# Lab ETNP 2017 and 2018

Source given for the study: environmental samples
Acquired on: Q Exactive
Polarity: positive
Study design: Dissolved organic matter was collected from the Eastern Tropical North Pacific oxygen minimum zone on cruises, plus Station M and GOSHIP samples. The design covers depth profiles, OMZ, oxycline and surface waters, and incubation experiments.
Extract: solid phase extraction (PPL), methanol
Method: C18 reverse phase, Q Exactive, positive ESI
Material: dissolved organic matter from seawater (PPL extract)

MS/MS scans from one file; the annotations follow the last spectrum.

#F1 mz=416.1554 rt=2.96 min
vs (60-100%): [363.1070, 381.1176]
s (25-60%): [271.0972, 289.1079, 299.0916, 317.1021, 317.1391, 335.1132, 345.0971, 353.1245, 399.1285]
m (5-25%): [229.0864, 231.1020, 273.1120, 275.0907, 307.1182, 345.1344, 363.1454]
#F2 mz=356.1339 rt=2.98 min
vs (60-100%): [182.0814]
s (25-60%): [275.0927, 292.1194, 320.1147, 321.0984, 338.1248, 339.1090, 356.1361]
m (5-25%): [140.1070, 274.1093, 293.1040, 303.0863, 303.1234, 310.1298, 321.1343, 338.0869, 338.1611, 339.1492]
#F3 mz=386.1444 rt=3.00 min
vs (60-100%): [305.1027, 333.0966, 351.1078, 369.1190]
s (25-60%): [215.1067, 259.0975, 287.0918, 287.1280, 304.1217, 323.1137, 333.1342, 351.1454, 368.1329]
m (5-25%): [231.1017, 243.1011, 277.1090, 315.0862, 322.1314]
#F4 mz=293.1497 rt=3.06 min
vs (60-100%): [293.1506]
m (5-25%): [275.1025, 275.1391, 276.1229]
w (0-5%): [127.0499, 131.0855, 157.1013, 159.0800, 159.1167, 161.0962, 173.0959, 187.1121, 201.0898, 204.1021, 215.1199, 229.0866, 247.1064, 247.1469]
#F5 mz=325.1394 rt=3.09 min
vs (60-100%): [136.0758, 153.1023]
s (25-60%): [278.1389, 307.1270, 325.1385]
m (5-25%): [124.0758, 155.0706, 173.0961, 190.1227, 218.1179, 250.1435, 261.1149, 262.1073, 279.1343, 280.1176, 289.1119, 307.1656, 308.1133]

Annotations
F1 (416.1554): Likely formula C18H22O10 ([M+NH4]+, ion C18H26NO10+). Estimated probability 0.96.
Peak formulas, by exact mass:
m/z 399.1285 C18H23O10+ (loss of NH3)
m/z 381.1176 C18H21O9+ (loss of H2O + NH3)
m/z 363.1070 C18H19O8+ (loss of 2 H2O + NH3)
m/z 353.1245 C17H21O8+ (loss of CH5NO2)
m/z 345.0971 C18H17O7+ (loss of H9NO3)
m/z 335.1132 C17H19O7+ (loss of CH7NO3)
m/z 317.1021 C17H17O6+ (loss of CH9NO4)
m/z 307.1182 C16H19O6+
m/z 299.0916 C17H15O5+
m/z 289.1079 C16H17O5+
m/z 273.1120 C16H17O4+
m/z 271.0972 C16H15O4+
m/z 231.1020 C14H15O3+
F2 (356.1339): The ion is C16H22NO8+. Estimated probability 0.97.
Peak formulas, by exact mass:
m/z 356.1361 C16H22NO8+ precursor
m/z 338.1248 C16H20NO7+ (loss of H2O)
m/z 310.1298 C15H20NO6+ (loss of CH2O2)
m/z 303.0863 C16H15O6+ (loss of 2 H2O + NH3)
m/z 275.0927 C15H15O5+ (loss of CH7NO3)
m/z 182.0814 C9H12NO3+
m/z 140.1070 C8H14NO+
F3 (386.1444): The ion is C17H24NO9+. Estimated probability 1.00.
Peak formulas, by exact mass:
m/z 369.1190 C17H21O9+ (loss of NH3)
m/z 351.1078 C17H19O8+ (loss of H2O + NH3)
m/z 333.0966 C17H17O7+ (loss of 2 H2O + NH3)
m/z 323.1137 C16H19O7+ (loss of CH5NO2)
m/z 315.0862 C17H15O6+ (loss of H9NO3)
m/z 305.1027 C16H17O6+ (loss of CH7NO3)
m/z 287.0918 C16H15O5+ (loss of CH9NO4)
m/z 259.0975 C15H15O4+
m/z 243.1011 C15H15O3+
m/z 231.1017 C14H15O3+
m/z 215.1067 C14H15O2+
F4 (293.1497): The ion is C15H21N2O4+. Estimated probability 1.00.
Peak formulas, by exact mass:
m/z 293.1506 C15H21N2O4+ precursor
m/z 276.1229 C15H18NO4+ (loss of NH3)
m/z 275.1391 C15H19N2O3+ (loss of H2O)
m/z 229.0866 C14H13O3+ (loss of CH8N2O)
m/z 204.1021 C12H14NO2+ (loss of C3H7NO2)
m/z 187.1121 C13H15O+
m/z 173.0959 C12H13O+
m/z 161.0962 C11H13O+
m/z 159.1167 C12H15+
m/z 159.0800 C11H11O+
m/z 157.1013 C12H13+
m/z 131.0855 C10H11+
m/z 127.0499 C5H7N2O2+
F5 (325.1394): The ion is C15H21N2O6+.
Peak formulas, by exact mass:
m/z 325.1385 C15H21N2O6+ precursor
m/z 308.1133 C15H18NO6+ (loss of NH3)
m/z 280.1176 C14H18NO5+ (loss of CH3NO)
m/z 279.1343 C14H19N2O4+ (loss of CH2O2)
m/z 262.1073 C14H16NO4+ (loss of CH5NO2)
m/z 250.1435 C14H20NO3+ (loss of CHNO3)
m/z 218.1179 C13H16NO2+
m/z 190.1227 C12H16NO+
m/z 173.0961 C12H13O+
m/z 155.0706 C8H11O3+
m/z 153.1023 C8H13N2O+
m/z 136.0758 C8H10NO+
m/z 124.0758 C7H10NO+
